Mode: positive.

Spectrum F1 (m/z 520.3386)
(60.081; 4);
(86.096; 23) (C5H12N+);
(104.107; 100) (C5H14NO+);
(105.111; 2);
(125.000; 7) (C2H6O4P+);
(184.073; 96) (C5H15NO4P+);
(185.076; 2);
(479.311; 9) (C24H48O7P+ (C2H3N lost));
(502.330; 4);
(520.336; 8) (precursor)
Interpretation: Level 3: LPC 18:2 | C26H50NO7P | [M+H]+. Retention 6.0 min.

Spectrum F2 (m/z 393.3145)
(81.070; 11) (C6H9+);
(93.070; 7) (C7H9+);
(95.085; 21) (C7H11+);
(105.069; 8) (C8H9+);
(107.085; 12) (C8H11+);
(109.101; 31) (C8H13+);
(119.085; 23) (C9H11+);
(121.101; 10) (C9H13+);
(123.117; 6) (C9H15+);
(145.101; 10) (C11H13+);
(147.117; 22) (C11H15+);
(149.132; 23) (C11H17+);
(159.117; 10) (C12H15+);
(161.132; 11) (C12H17+);
(163.148; 33) (C12H19+);
(173.132; 9) (C13H17+);
(185.132; 10) (C14H17+);
(187.148; 9) (C14H19+);
(197.131; 6) (C15H17+);
(199.148; 8) (C15H19+);
(201.163; 6) (C15H21+);
(203.179; 6) (C15H23+);
(253.194; 20) (C19H25+);
(267.211; 10) (C20H27+);
(293.226; 11) (C22H29+);
(305.223; 7);
(375.305; 32) (C28H39+ (H2O lost));
(393.314; 100) (precursor)
Interpretation: Composition C28H41O+; not identified further. Retention 6.1 min.

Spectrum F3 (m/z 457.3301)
(55.055; 13);
(95.085; 19) (C7H11+);
(107.085; 12) (C8H11+);
(109.101; 22) (C8H13+);
(119.085; 17) (C9H11+);
(121.101; 17) (C9H13+);
(133.101; 16) (C10H13+);
(135.117; 13) (C10H15+);
(145.101; 14) (C11H13+);
(147.116; 12) (C11H15+);
(149.096; 100) (C10H13O+);
(149.132; 10) (C11H17+);
(159.117; 9) (C12H15+);
(161.132; 18) (C12H17+);
(173.132; 15) (C13H17+);
(175.148; 22) (C13H19+);
(177.164; 18) (C13H21+);
(185.132; 18) (C14H17+);
(187.148; 25) (C14H19+);
(189.163; 24) (C14H21+);
(193.158; 18) (C13H21O+);
(199.148; 14);
(217.159; 16) (C15H21O+);
(231.137; 11);
(233.153; 13) (C15H21O2+);
(393.315; 18) (C28H41O+ (CH2O2 + H2O lost));
(411.325; 30) (C28H43O2+ (CH2O2 lost));
(439.320; 14) (C29H43O3+ (H2O lost))
Interpretation: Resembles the [M+H]+ spectrum of Betulonic acid (C=C(C)C1CCC2(C(=O)O)CCC3(C)C(CCC4C5(C)CCC(=O)C(C)(C)C5CCC43C)C12, m/z 455.3520); the precursor differs by +O -CH2. So [M+H]+ of C29H44O4. Treat the relationship as a lead only. Retention 6.1 min.

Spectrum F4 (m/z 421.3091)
(81.070; 15) (C6H9+);
(95.085; 32) (C7H11+);
(107.086; 23) (C8H11+);
(109.101; 21) (C8H13+);
(119.085; 39) (C9H11+);
(121.101; 33) (C9H13+);
(131.085; 18) (C10H11+);
(133.101; 14) (C10H13+);
(145.101; 35) (C11H13+);
(147.117; 22) (C11H15+);
(159.117; 23) (C12H15+);
(161.132; 32) (C12H17+);
(163.148; 24) (C12H19+);
(171.117; 21) (C13H15+);
(173.132; 38) (C13H17+);
(175.148; 31) (C13H19+);
(177.163; 21) (C13H21+);
(183.116; 21) (C14H15+);
(185.132; 75) (C14H17+);
(187.147; 68) (C14H19+);
(189.163; 35) (C14H21+);
(199.148; 44) (C15H19+);
(201.163; 32) (C15H21+);
(213.163; 25) (C16H21+);
(229.122; 20) (C15H17O2+);
(231.137; 30) (C15H19O2+);
(233.153; 29) (C15H21O2+);
(421.309; 100) (precursor)
Interpretation: Composition C29H41O2+; not identified further. Retention 6.1 min.

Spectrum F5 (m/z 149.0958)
(55.018; 3);
(65.039; 2);
(69.034; 20) (C4H5O+ (C6H8 lost));
(79.054; 7) (C6H7+ (C4H6O lost));
(81.070; 3);
(91.054; 32) (C7H7+ (C3H6O lost));
(93.070; 66) (C7H9+ (C3H4O lost));
(105.033; 2);
(105.070; 13) (C8H9+ (C2H4O lost));
(107.085; 68) (C8H11+ (C2H2O lost));
(108.089; 2);
(116.062; 6);
(121.028; 8);
(121.064; 6) (C8H9O+ (C2H4 lost));
(121.101; 57) (C9H13+ (CO lost));
(129.070; 6);
(131.085; 100) (C10H11+ (H2O lost));
(132.089; 8);
(149.096; 75) (precursor)
Interpretation: Composition C10H13O+; not identified further. Retention 6.1 min.

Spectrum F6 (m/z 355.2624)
(81.070; 4) (C6H9+);
(93.070; 4) (C7H9+);
(95.085; 5) (C7H11+);
(105.070; 7) (C8H9+);
(107.086; 25) (C8H11+);
(109.101; 29) (C8H13+);
(119.086; 6) (C9H11+);
(121.101; 6) (C9H13+);
(133.101; 7) (C10H13+);
(135.116; 17) (C10H15+);
(143.162; 3);
(145.101; 5) (C11H13+);
(147.116; 5) (C11H15+);
(159.117; 4) (C12H15+);
(173.133; 5) (C13H17+);
(175.148; 6) (C13H19+);
(179.033; 19);
(197.044; 5);
(231.174; 12) (C16H23O+);
(260.052; 3);
(299.090; 12);
(337.252; 7) (C24H33O+ (H2O lost));
(355.262; 100) (precursor)
Interpretation: Composition C24H35O2+; not identified further. Retention 6.1 min.

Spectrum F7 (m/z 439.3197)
(81.070; 19) (C6H9+);
(93.070; 17) (C7H9+);
(95.085; 43) (C7H11+);
(107.085; 29) (C8H11+);
(109.101; 24) (C8H13+);
(119.085; 40) (C9H11+);
(121.101; 32) (C9H13+);
(133.101; 26) (C10H13+);
(145.101; 43) (C11H13+);
(147.116; 34) (C11H15+);
(149.132; 17) (C11H17+);
(159.117; 37) (C12H15+);
(161.132; 49) (C12H17+);
(173.132; 33) (C13H17+);
(175.148; 51) (C13H19+);
(177.163; 19) (C13H21+);
(185.132; 57) (C14H17+);
(187.148; 71) (C14H19+);
(189.163; 23) (C14H21+);
(193.158; 17) (C13H21O+);
(199.147; 26) (C15H19+);
(201.163; 32) (C15H21+);
(207.138; 18);
(231.138; 58) (C15H19O2+);
(233.153; 60);
(245.153; 20);
(421.309; 25);
(439.320; 100) (precursor)
Interpretation: Level 3: related to the [M+H-H2O]+ ion of 3-Hydroxy-11-ursen-28,13-olide, CC1CCC23CCC4(C)C5(C)CCC6C(C)(C)C(O)CCC6(C)C5C=CC4(OC2=O)C3C1C, with +O -CH2 (+1.9793 Da). That gives C29H43O3+. The formula is firmer than the structure. Retention 6.1 min.

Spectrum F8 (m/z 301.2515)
(60.045; 6);
(81.070; 26) (C6H9+);
(83.086; 6) (C6H11+);
(93.070; 12) (C7H9+);
(95.085; 21) (C7H11+);
(105.070; 5) (C8H9+);
(107.085; 16) (C8H11+);
(109.101; 23) (C8H13+);
(119.086; 12) (C9H11+);
(121.101; 17) (C9H13+);
(133.101; 17) (C10H13+);
(135.117; 34) (C10H15+);
(145.101; 12) (C11H13+);
(147.116; 31) (C11H15+);
(149.133; 15) (C11H17+);
(159.117; 16) (C12H15+);
(161.133; 27) (C12H17+);
(163.148; 6) (C12H19+);
(173.132; 25) (C13H17+);
(175.148; 14) (C13H19+);
(187.147; 20) (C14H19+);
(189.163; 43) (C14H21+);
(201.163; 18) (C15H21+);
(227.179; 12) (C17H23+ (C4H10O lost));
(283.241; 98) (C21H31+ (H2O lost));
(284.246; 11);
(284.294; 6);
(301.251; 100) (precursor)
Interpretation: Composition C21H33O+; not identified further. Likely class: Steroids and steroid derivatives. Retention 6.2 min.

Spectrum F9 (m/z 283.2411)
(67.054; 2) (C5H7+);
(81.070; 8) (C6H9+);
(95.085; 10) (C7H11+);
(105.069; 2) (C8H9+);
(107.085; 4) (C8H11+);
(109.101; 4) (C8H13+);
(119.085; 6) (C9H11+);
(121.101; 7) (C9H13+);
(133.101; 3) (C10H13+);
(135.117; 11) (C10H15+);
(145.101; 3) (C11H13+);
(147.116; 6) (C11H15+);
(149.132; 7) (C11H17+);
(159.117; 10) (C12H15+);
(161.133; 3) (C12H17+);
(163.148; 2) (C12H19+);
(173.132; 14) (C13H17+);
(175.148; 6) (C13H19+);
(187.148; 7) (C14H19+ (C7H12 lost));
(189.163; 7) (C14H21+ (C7H10 lost));
(192.049; 2);
(199.147; 2) (C15H19+ (C6H12 lost));
(201.164; 12) (C15H21+ (C6H10 lost));
(213.165; 5);
(215.179; 2) (C16H23+ (C5H8 lost));
(227.179; 8) (C17H23+ (C4H8 lost));
(243.136; 2);
(283.241; 100) (precursor)
Interpretation: Composition C21H31+; not identified further. Retention 6.2 min.
Ranked candidates for C21H34O2 [M+H-2H2O]+: 0.16 C=CC1CCC2C3C(O)CC4CC(O)CCC4(C)C3CCC12C | 0.09 C=CC1CCC2C3CCC4CC(O)CCC4(C)C3CC(O)C12C | 0.75 none of these

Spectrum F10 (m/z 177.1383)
(51.062; 3);
(58.065; 5) (C3H8N+);
(81.070; 3) (C6H9+ (C5H8N2 lost));
(91.054; 4) (C7H7+ (C4H10N2 lost));
(93.070; 8) (C7H9+ (C4H8N2 lost));
(95.085; 18) (C7H11+ (C4H6N2 lost));
(107.085; 5) (C8H11+ (C3H6N2 lost));
(119.049; 14);
(121.101; 17) (C9H13+ (C2H4N2 lost));
(134.096; 44) (C9H12N+ (C2H5N lost));
(177.138; 100) (precursor)
Interpretation: Ion C11H17N2+, likely [M+H]+ of C11H16N2; structure open. Retention 6.2 min.
Ranked candidates for C11H16N2 [M+H]+: 0.10 1-(3-Methylphenyl)piperazine, Cc1cccc(N2CCNCC2)c1 | 0.06 1-(4-methylphenyl)piperazine, Cc1ccc(N2CCNCC2)cc1 | 0.04 Ortho-Methylphenylpiperazine, Cc1ccccc1N1CCNCC1 | 0.80 none of these

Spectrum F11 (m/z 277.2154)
(67.055; 17) (C5H7+);
(79.054; 20) (C6H7+);
(81.070; 21) (C6H9+);
(83.085; 4) (C6H11+);
(93.070; 32) (C7H9+);
(95.085; 12) (C7H11+);
(107.085; 18) (C8H11+);
(109.100; 4) (C8H13+);
(121.101; 84) (C9H13+);
(133.101; 4) (C10H13+);
(135.117; 41) (C10H15+);
(147.116; 4) (C11H15+);
(149.132; 7) (C11H17+);
(159.116; 4) (C12H15+);
(195.138; 4) (C12H19O2+ (C6H10 lost));
(277.215; 100) (precursor)
Interpretation: Composition C18H29O2+; not identified further. Likely class: Fatty Acyls. Retention 6.2 min.

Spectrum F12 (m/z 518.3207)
(84.941; 3);
(86.096; 16) (C5H12N+);
(104.107; 100) (C5H14NO+);
(115.845; 5);
(134.985; 3);
(139.817; 4);
(146.981; 21) (C2H5NaO4P+);
(234.808; 3);
(313.275; 5);
(459.246; 37) (C21H41NaO7P+ (C3H9N lost));
(474.865; 4);
(500.420; 4);
(518.320; 6) (precursor)
Interpretation: Lipid LPC 16:0 (C24H50NO7P, [M+Na]+), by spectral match. Branching and the place of the chain on the backbone are not determined. (lysophosphatidylcholine). Retention 6.2 min.

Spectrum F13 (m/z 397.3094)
(57.070; 8) (C4H9+);
(67.070; 6);
(81.070; 10) (C6H9+);
(85.979; 6);
(95.086; 7) (C7H11+);
(97.101; 7) (C7H13+);
(107.085; 13) (C8H11+);
(119.085; 10) (C9H11+);
(121.101; 9) (C9H13+);
(133.101; 8) (C10H13+);
(147.117; 11) (C11H15+);
(159.117; 11) (C12H15+);
(161.131; 11) (C12H17+);
(171.117; 7) (C13H15+);
(173.132; 11) (C13H17+);
(209.051; 6);
(240.993; 6);
(379.299; 11) (C27H39O+ (H2O lost));
(397.309; 100) (precursor)
Interpretation: Composition C27H41O2+; not identified further. Retention 6.3 min.
Ranked candidates: 0.09 25-hydroxy-24-oxocalciol, C=C1CCC(O)CC1=CC=C1CCCC2(C)C1CCC2C(C)CCC(=O)C(C)(C)O as [M+H-H2O]+ | 0.05 alpha-Micropteroxanthin B, CC(C=CC=C(C)C=CC1C(C)=CC(O)CC1(C)C)=CC=CC=C(C)CCCO as [M+H]+ | 0.86 none of these

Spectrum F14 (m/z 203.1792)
(70.942; 4);
(81.070; 8) (C6H9+);
(91.054; 6) (C7H7+);
(95.085; 35) (C7H11+);
(105.070; 27) (C8H9+ (C7H14 lost));
(107.085; 24) (C8H11+ (C7H12 lost));
(109.101; 32) (C8H13+ (C7H10 lost));
(111.968; 8);
(112.967; 6);
(119.085; 24) (C9H11+ (C6H12 lost));
(121.101; 9) (C9H13+ (C6H10 lost));
(126.106; 4);
(133.101; 30) (C10H13+ (C5H10 lost));
(147.116; 34) (C11H15+ (C4H8 lost));
(159.117; 26) (C12H15+ (C3H8 lost));
(160.120; 6);
(161.132; 23) (C12H17+ (C3H6 lost));
(175.149; 5);
(203.179; 100) (precursor)
Interpretation: Composition C15H23+; not identified further. Retention 6.3 min.

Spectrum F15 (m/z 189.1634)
(69.070; 5) (C5H9+);
(81.070; 8) (C6H9+);
(82.036; 3);
(95.085; 16) (C7H11+ (C7H10 lost));
(105.070; 17) (C8H9+ (C6H12 lost));
(107.086; 7) (C8H11+ (C6H10 lost));
(119.085; 42) (C9H11+ (C5H10 lost));
(133.101; 42) (C10H13+ (C4H8 lost));
(145.101; 4) (C11H13+ (C3H8 lost));
(147.117; 26) (C11H15+ (C3H6 lost));
(149.023; 21);
(161.133; 9) (C12H17+ (C2H4 lost));
(189.163; 100) (precursor)
Interpretation: Composition C14H21+; not identified further. Retention 6.3 min.
Ranked candidates for C14H22O [M+H-H2O]+: 0.05 C=C(C)C1CCC2(C)CCC(O)C=C2C1 | 0.03 CC1=CC2(C=CC(C)O2)C(C(C)C)CC1 | 0.03 7,7-dimethyl-6-methylidenetricyclo[6.2.1.01,5]undecan-3-ol, C=C1C2CC(O)CC23CCC(C3)C1(C)C | 0.89 none of these

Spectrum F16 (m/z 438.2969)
(55.055; 2);
(56.050; 2);
(69.070; 3);
(81.070; 3) (C6H9+);
(83.086; 3) (C6H11+);
(84.081; 11) (C5H10N+);
(95.085; 3) (C7H11+);
(109.101; 3);
(155.010; 4) (C3H8O5P+);
(161.132; 3);
(173.132; 3);
(175.148; 3);
(187.148; 2);
(231.138; 3);
(233.153; 3);
(266.284; 100) (C18H36N+);
(267.287; 12);
(284.294; 39) (C18H38NO+);
(285.297; 4);
(364.261; 4) (C18H39NO4P+ (C3H6O2 lost));
(420.286; 18) (C21H43NO5P+ (H2O lost));
(421.296; 3);
(438.297; 17) (precursor)
Interpretation: Level 3: C21H44NO6P | [M+H]+ | LPE O-16:1 or isomer. (ether lysophosphatidylethanolamine). Retention 6.4 min.

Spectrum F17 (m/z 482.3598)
(60.081; 4) (C3H10N+);
(86.096; 10) (C5H12N+);
(104.107; 100) (C5H14NO+);
(105.111; 3);
(125.000; 7) (C2H6O4P+);
(184.073; 12) (C5H15NO4P+);
(482.360; 12) (precursor)
Interpretation: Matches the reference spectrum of LPC O-16:0: C24H52NO6P, ion [M+H]+. The spectrum gives chain length, not branching or attachment site. Class: ether lysophosphatidylcholine. Retention 6.4 min.

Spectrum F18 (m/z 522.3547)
(86.096; 12) (C5H12N+);
(104.107; 76) (C5H14NO+);
(137.875; 7);
(184.073; 100) (C5H15NO4P+);
(282.814; 8);
(386.418; 8);
(481.328; 51) (C24H50O7P+ (C2H3N lost));
(513.009; 8)
Interpretation: Composition C26H53NO7P+; not identified further. Likely class: Glycerophospholipids. Retention 6.4 min.

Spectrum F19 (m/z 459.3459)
(55.977; 5);
(84.087; 6);
(95.085; 14) (C7H11+);
(107.086; 9) (C8H11+);
(109.101; 12) (C8H13+);
(118.041; 6);
(121.101; 13) (C9H13+);
(131.086; 7) (C10H11+);
(133.101; 6) (C10H13+);
(147.117; 9) (C11H15+);
(149.132; 13) (C11H17+);
(159.117; 9) (C12H15+);
(161.133; 12) (C12H17+);
(173.132; 11) (C13H17+);
(175.148; 25) (C13H19+);
(177.164; 100) (C13H21+);
(178.167; 8);
(187.148; 31) (C14H19+);
(189.164; 10) (C14H21+);
(193.158; 6) (C13H21O+);
(201.164; 40) (C15H21+);
(203.179; 12) (C15H23+);
(247.168; 14) (C16H23O2+);
(360.902; 6);
(423.325; 28) (C29H43O2+ (2 H2O lost));
(441.338; 13) (C29H45O3+ (H2O lost));
(459.348; 8) (precursor)
Interpretation: Composition C29H47O4+; not identified further. Likely class: Prenol lipids. Retention 6.4 min.

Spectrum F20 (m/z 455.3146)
(52.045; 5);
(55.055; 12) (C4H7+);
(77.069; 5);
(83.049; 37) (C5H7O+);
(98.984; 9);
(107.085; 7) (C8H11+);
(119.085; 8) (C9H11+);
(121.101; 10) (C9H13+);
(133.101; 6) (C10H13+);
(145.100; 8) (C11H13+);
(149.096; 100) (C10H13O+);
(150.099; 7);
(155.010; 32);
(161.132; 8) (C12H17+);
(173.132; 6) (C13H17+);
(184.074; 6);
(185.133; 13) (C14H17+);
(187.147; 22) (C14H19+);
(205.158; 9) (C14H21O+);
(217.159; 8) (C15H21O+);
(233.154; 9) (C15H21O2+);
(250.796; 6);
(320.158; 8);
(358.855; 6);
(391.296; 7);
(409.309; 23) (C28H41O2+ (CH2O2 lost));
(437.301; 8)
Interpretation: Composition C29H43O4+; not identified further. Retention 6.5 min.
Ranked candidates for C29H42O4 [M+H]+: 0.19 CC1(C)CCC2(C(=O)O)CCC3C(=CC(=O)C4C3(C)CCC3C(C)(C)C(=O)CCC34C)C2C1 | 0.05 CC1C(=O)CCC2(C)C3=CC(=O)C4C5CC(C)(C)CCC5(C(=O)O)CCC4(C)C3(C)CCC12 | 0.03 C=C1CCC2(C(=O)O)CCC3(C)C(=CCC4C5(C)CCC(O)C(C)(C=O)C5CCC43C)C2C1 | 0.73 none of these

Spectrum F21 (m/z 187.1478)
(88.021; 33);
(122.965; 6);
(145.101; 62) (C11H13+ (C3H6 lost));
(159.117; 10) (C12H15+ (C2H4 lost));
(187.148; 100) (precursor)
Interpretation: Composition C14H19+; not identified further. Retention 6.5 min.

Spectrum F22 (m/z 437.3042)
(95.086; 11) (C7H11+);
(101.922; 5);
(107.086; 7) (C8H11+);
(119.085; 23) (C9H11+);
(121.100; 7) (C9H13+);
(133.100; 7) (C10H13+);
(145.101; 38) (C11H13+);
(147.116; 9) (C11H15+);
(157.102; 9) (C12H13+);
(159.117; 15) (C12H15+);
(161.133; 23) (C12H17+);
(171.115; 8);
(173.133; 10) (C13H17+);
(185.132; 69) (C14H17+);
(187.148; 34) (C14H19+);
(199.148; 36) (C15H19+);
(231.138; 24) (C15H19O2+);
(233.153; 31) (C15H21O2+);
(266.285; 12);
(297.075; 7);
(306.993; 7);
(341.191; 7);
(341.238; 6);
(391.301; 11);
(401.790; 7);
(437.304; 100) (precursor)
Interpretation: Composition C29H41O3+; not identified further. Retention 6.5 min.

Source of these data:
Species: Rattus
Acquired on: Q Exactive
Preparation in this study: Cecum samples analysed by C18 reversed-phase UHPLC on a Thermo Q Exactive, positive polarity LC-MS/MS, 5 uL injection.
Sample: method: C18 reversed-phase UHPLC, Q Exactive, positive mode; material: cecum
Title: SEED - Rat Cecum
